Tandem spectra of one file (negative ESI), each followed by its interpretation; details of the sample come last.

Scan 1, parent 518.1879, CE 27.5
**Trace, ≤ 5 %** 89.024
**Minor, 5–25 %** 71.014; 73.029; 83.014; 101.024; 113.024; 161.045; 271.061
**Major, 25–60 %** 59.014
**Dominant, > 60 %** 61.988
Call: Tentative composition C22H32NO13-.
Assigned peaks: 161.045: C6H9O5-; 113.024: C5H5O3-; 101.024: C4H5O3-; 89.024: C3H5O3-; 83.014: C4H3O2-; 73.029: C3H5O2-; 71.014: C3H3O2-; 59.014: C2H3O2-

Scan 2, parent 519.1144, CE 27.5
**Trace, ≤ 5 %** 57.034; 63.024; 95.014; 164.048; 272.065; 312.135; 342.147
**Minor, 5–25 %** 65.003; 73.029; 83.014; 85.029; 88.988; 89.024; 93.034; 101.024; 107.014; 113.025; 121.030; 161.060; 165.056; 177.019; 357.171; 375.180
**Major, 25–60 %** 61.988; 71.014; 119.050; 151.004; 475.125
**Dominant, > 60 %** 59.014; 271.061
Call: Ion formula C24H23O13-; adduct and structure open. Likely class: Flavonoids.
Assigned peaks: 475.125: C23H23O11- (loss of CO2); 271.061: C15H11O5-; 177.019: C9H5O4-; 165.056: C9H9O3-; 121.030: C7H5O2-; 119.050: C8H7O-; 113.025: C5H5O3-; 101.024: C4H5O3-; 95.014: C5H3O2-; 93.034: C6H5O-; 89.024: C3H5O3-; 88.988: C2HO4-; 85.029: C4H5O2-; 83.014: C4H3O2-; 73.029: C3H5O2-; 71.014: C3H3O2-; 65.003: C4HO-; 63.024: C5H3-; 59.014: C2H3O2-; 57.034: C3H5O-

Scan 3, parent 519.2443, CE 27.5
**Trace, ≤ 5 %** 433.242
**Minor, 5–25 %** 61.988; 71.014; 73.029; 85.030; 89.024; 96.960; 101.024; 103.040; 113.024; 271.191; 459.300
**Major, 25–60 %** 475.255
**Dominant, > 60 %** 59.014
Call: Ion formula C24H39O12-; adduct and structure open.
Assigned peaks: 475.255: C23H39O10- (loss of CO2); 113.024: C5H5O3-; 103.040: C4H7O3-; 101.024: C4H5O3-; 89.024: C3H5O3-; 85.030: C4H5O2-; 73.029: C3H5O2-; 71.014: C3H3O2-; 59.014: C2H3O2-

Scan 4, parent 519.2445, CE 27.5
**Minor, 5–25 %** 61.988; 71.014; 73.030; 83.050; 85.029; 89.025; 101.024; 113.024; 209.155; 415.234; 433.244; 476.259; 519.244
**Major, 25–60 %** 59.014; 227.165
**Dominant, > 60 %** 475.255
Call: Ion C24H39O12-, likely [M-H]- of C24H40O12; structure open.
Assigned peaks: 519.244: C24H39O12- (precursor); 475.255: C23H39O10- (loss of CO2); 415.234: C21H35O8- (loss of C3H4O4); 227.165: C13H23O3-; 209.155: C13H21O2-; 113.024: C5H5O3-; 101.024: C4H5O3-; 89.025: C3H5O3-; 85.029: C4H5O2-; 83.050: C5H7O-; 73.030: C3H5O2-; 71.014: C3H3O2-; 59.014: C2H3O2-

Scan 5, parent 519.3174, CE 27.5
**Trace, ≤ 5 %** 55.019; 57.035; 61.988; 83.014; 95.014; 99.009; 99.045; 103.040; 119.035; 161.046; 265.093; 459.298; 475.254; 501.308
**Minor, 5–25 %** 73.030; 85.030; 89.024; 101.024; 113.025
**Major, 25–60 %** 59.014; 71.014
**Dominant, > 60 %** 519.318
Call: Ion C26H47O10-, likely [M-H]- of C26H48O10; structure open.
Assigned peaks: 519.318: C26H47O10- (precursor); 501.308: C26H45O9- (loss of H2O); 459.298: C24H43O8- (loss of C2H4O2); 265.093: C10H17O8-; 161.046: C6H9O5-; 119.035: C4H7O4-; 113.025: C5H5O3-; 103.040: C4H7O3-; 101.024: C4H5O3-; 99.045: C5H7O2-; 99.009: C4H3O3-; 95.014: C5H3O2-; 89.024: C3H5O3-; 85.030: C4H5O2-; 83.014: C4H3O2-; 73.030: C3H5O2-; 71.014: C3H3O2-; 59.014: C2H3O2-; 57.035: C3H5O-; 55.019: C3H3O-

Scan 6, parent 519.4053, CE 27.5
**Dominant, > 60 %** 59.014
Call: Ion formula C32H55O5-; adduct and structure open.
Assigned peaks: 59.014: C2H3O2-

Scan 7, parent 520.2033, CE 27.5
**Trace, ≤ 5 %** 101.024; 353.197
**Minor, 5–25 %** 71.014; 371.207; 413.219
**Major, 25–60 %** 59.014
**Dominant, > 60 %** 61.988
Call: Level 4: C22H34NO13-.
Assigned peaks: 413.219: C21H33O8- (loss of CHNO5); 353.197: C19H29O6- (loss of C3H5NO7); 101.024: C4H5O3-; 71.014: C3H3O2-; 59.014: C2H3O2-

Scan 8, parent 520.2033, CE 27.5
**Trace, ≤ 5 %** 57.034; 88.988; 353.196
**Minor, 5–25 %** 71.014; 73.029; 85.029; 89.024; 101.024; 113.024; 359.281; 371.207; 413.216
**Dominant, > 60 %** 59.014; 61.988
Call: Level 4: C22H34NO13-.
Assigned peaks: 371.207: C19H31O7- (loss of C3H3NO6); 113.024: C5H5O3-; 101.024: C4H5O3-; 89.024: C3H5O3-; 88.988: C2HO4-; 85.029: C4H5O2-; 73.029: C3H5O2-; 71.014: C3H3O2-; 59.014: C2H3O2-; 57.034: C3H5O-

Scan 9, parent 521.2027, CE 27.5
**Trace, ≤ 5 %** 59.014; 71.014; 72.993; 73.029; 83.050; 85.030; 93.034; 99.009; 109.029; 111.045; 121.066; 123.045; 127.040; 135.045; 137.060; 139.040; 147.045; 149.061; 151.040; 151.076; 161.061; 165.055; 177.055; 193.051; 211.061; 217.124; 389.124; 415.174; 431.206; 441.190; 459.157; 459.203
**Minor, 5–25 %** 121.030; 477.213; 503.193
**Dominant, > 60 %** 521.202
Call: Ion C26H33O11-, likely [M-H]- of C26H34O11; structure open.
Assigned peaks: 521.202: C26H33O11- (precursor); 503.193: C26H31O10- (loss of H2O); 477.213: C25H33O9- (loss of CO2); 459.203: C25H31O8- (loss of CH2O3); 389.124: C20H21O8- (loss of C6H12O3); 217.124: C14H17O2-; 211.061: C10H11O5-; 193.051: C10H9O4-; 165.055: C9H9O3-; 161.061: C10H9O2-; 151.076: C9H11O2-; 151.040: C8H7O3-; 149.061: C9H9O2-; 147.045: C9H7O2-; 139.040: C7H7O3-; 137.060: C8H9O2-; 135.045: C8H7O2-; 127.040: C6H7O3-; 123.045: C7H7O2-; 121.066: C8H9O-; 121.030: C7H5O2-; 111.045: C6H7O2-; 109.029: C6H5O2-; 99.009: C4H3O3-; 93.034: C6H5O-; 85.030: C4H5O2-; 83.050: C5H7O-; 73.029: C3H5O2-; 72.993: C2HO3-; 71.014: C3H3O2-; 59.014: C2H3O2-

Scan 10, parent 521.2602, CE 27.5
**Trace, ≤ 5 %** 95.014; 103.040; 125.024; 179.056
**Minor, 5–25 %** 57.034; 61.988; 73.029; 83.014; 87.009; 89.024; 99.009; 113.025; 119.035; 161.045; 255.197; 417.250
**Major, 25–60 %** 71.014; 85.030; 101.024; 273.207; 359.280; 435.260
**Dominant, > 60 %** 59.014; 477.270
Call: Ion formula C24H41O12-; adduct and structure open.
Assigned peaks: 477.270: C23H41O10- (loss of CO2); 435.260: C21H39O9- (loss of C3H2O3); 417.250: C21H37O8- (loss of C3H4O4); 273.207: C15H29O4-; 255.197: C15H27O3-; 161.045: C6H9O5-; 125.024: C6H5O3-; 119.035: C4H7O4-; 113.025: C5H5O3-; 103.040: C4H7O3-; 101.024: C4H5O3-; 99.009: C4H3O3-; 95.014: C5H3O2-; 89.024: C3H5O3-; 87.009: C3H3O3-; 85.030: C4H5O2-; 83.014: C4H3O2-; 73.029: C3H5O2-; 71.014: C3H3O2-; 59.014: C2H3O2-; 57.034: C3H5O-

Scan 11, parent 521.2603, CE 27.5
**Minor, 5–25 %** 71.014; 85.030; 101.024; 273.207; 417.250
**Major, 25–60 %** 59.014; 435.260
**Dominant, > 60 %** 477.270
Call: Ion formula C24H41O12-; adduct and structure open.
Assigned peaks: 477.270: C23H41O10- (loss of CO2); 435.260: C21H39O9- (loss of C3H2O3); 417.250: C21H37O8- (loss of C3H4O4); 273.207: C15H29O4-; 101.024: C4H5O3-; 85.030: C4H5O2-; 71.014: C3H3O2-; 59.014: C2H3O2-

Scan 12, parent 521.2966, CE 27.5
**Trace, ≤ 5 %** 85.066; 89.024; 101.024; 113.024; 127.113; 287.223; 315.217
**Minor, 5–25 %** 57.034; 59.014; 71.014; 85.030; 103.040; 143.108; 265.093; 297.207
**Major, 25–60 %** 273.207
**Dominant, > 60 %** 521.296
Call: Ion C25H45O11-, likely [M-H]- of C25H46O11; structure open.
Assigned peaks: 521.296: C25H45O11- (precursor); 273.207: C15H29O4-; 143.108: C8H15O2-; 127.113: C8H15O-; 113.024: C5H5O3-; 103.040: C4H7O3-; 101.024: C4H5O3-; 89.024: C3H5O3-; 85.066: C5H9O-; 85.030: C4H5O2-; 71.014: C3H3O2-; 59.014: C2H3O2-; 57.034: C3H5O-

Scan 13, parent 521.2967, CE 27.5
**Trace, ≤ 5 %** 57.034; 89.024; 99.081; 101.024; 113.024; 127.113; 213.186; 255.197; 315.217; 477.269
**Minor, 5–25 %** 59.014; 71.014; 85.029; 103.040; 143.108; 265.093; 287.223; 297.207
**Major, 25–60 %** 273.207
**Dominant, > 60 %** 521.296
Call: Ion formula C25H45O11-; adduct and structure open.
Assigned peaks: 521.296: C25H45O11- (precursor); 297.207: C17H29O4-; 287.223: C16H31O4-; 273.207: C15H29O4-; 265.093: C10H17O8-; 255.197: C15H27O3-; 213.186: C13H25O2-; 143.108: C8H15O2-; 127.113: C8H15O-; 113.024: C5H5O3-; 103.040: C4H7O3-; 101.024: C4H5O3-; 99.081: C6H11O-; 89.024: C3H5O3-; 85.029: C4H5O2-; 71.014: C3H3O2-; 59.014: C2H3O2-; 57.034: C3H5O-

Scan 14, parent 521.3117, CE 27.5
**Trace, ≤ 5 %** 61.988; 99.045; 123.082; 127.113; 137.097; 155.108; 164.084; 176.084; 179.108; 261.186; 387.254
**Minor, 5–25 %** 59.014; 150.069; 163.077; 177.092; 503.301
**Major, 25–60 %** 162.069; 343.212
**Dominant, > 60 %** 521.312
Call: Ion formula C29H45O8-; adduct and structure open.
Assigned peaks: 521.312: C29H45O8- (precursor); 387.254: C24H35O4- (loss of C5H10O4); 261.186: C17H25O2-; 179.108: C11H15O2-; 177.092: C11H13O2-; 163.077: C10H11O2-; 162.069: C10H10O2-•; 155.108: C9H15O2-; 150.069: C9H10O2-•; 137.097: C9H13O-; 127.113: C8H15O-; 123.082: C8H11O-; 99.045: C5H7O2-; 59.014: C2H3O2-

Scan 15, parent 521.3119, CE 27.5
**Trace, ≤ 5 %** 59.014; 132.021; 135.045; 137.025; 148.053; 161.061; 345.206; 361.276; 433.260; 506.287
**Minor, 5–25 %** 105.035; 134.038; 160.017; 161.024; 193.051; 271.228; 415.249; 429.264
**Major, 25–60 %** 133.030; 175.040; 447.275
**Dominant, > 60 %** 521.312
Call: Ion formula C29H45O8-; adduct and structure open. Likely class: Cinnamic acids and derivatives.
Assigned peaks: 521.312: C29H45O8- (precursor); 433.260: C25H37O6- (loss of C4H8O2); 415.249: C25H35O5- (loss of C4H10O3); 361.276: C23H37O3- (loss of C6H8O5); 271.228: C16H31O3-; 193.051: C10H9O4-; 175.040: C10H7O3-; 161.061: C10H9O2-; 161.024: C9H5O3-; 137.025: C7H5O3-; 135.045: C8H7O2-; 134.038: C8H6O2-•; 133.030: C8H5O2-; 105.035: C7H5O-; 59.014: C2H3O2-

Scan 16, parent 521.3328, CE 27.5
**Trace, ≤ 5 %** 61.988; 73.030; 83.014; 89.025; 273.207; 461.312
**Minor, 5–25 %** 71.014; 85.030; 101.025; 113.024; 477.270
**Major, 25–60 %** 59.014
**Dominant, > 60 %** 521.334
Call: Ion C26H49O10-, likely [M-H]- of C26H50O10; structure open.
Assigned peaks: 521.334: C26H49O10- (precursor); 477.270: C23H41O10- (loss of C3H8); 273.207: C15H29O4-; 113.024: C5H5O3-; 101.025: C4H5O3-; 89.025: C3H5O3-; 85.030: C4H5O2-; 83.014: C4H3O2-; 73.030: C3H5O2-; 71.014: C3H3O2-; 59.014: C2H3O2-

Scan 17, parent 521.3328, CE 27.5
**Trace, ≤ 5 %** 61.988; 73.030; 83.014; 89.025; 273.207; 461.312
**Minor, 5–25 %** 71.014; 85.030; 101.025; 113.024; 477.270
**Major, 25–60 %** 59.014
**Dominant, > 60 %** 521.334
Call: Ion C26H49O10-, likely [M-H]- of C26H50O10; structure open.
Assigned peaks: 521.334: C26H49O10- (precursor); 477.270: C23H41O10- (loss of C3H8); 273.207: C15H29O4-; 113.024: C5H5O3-; 101.025: C4H5O3-; 89.025: C3H5O3-; 85.030: C4H5O2-; 83.014: C4H3O2-; 73.030: C3H5O2-; 71.014: C3H3O2-; 59.014: C2H3O2-

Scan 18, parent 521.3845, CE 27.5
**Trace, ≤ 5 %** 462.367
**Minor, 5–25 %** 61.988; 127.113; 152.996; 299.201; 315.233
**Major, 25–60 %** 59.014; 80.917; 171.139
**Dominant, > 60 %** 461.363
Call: Ion formula C31H53O6-; adduct and structure open.
Assigned peaks: 461.363: C29H49O4- (loss of C2H4O2); 315.233: C21H31O2-; 171.139: C10H19O2-; 127.113: C8H15O-; 59.014: C2H3O2-

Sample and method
Organism listed for the study: Melia azedarach
MS platform: Q Exactive
Title: Reference metabolome of Melia azedarach, several tissues, redundant spectra removed
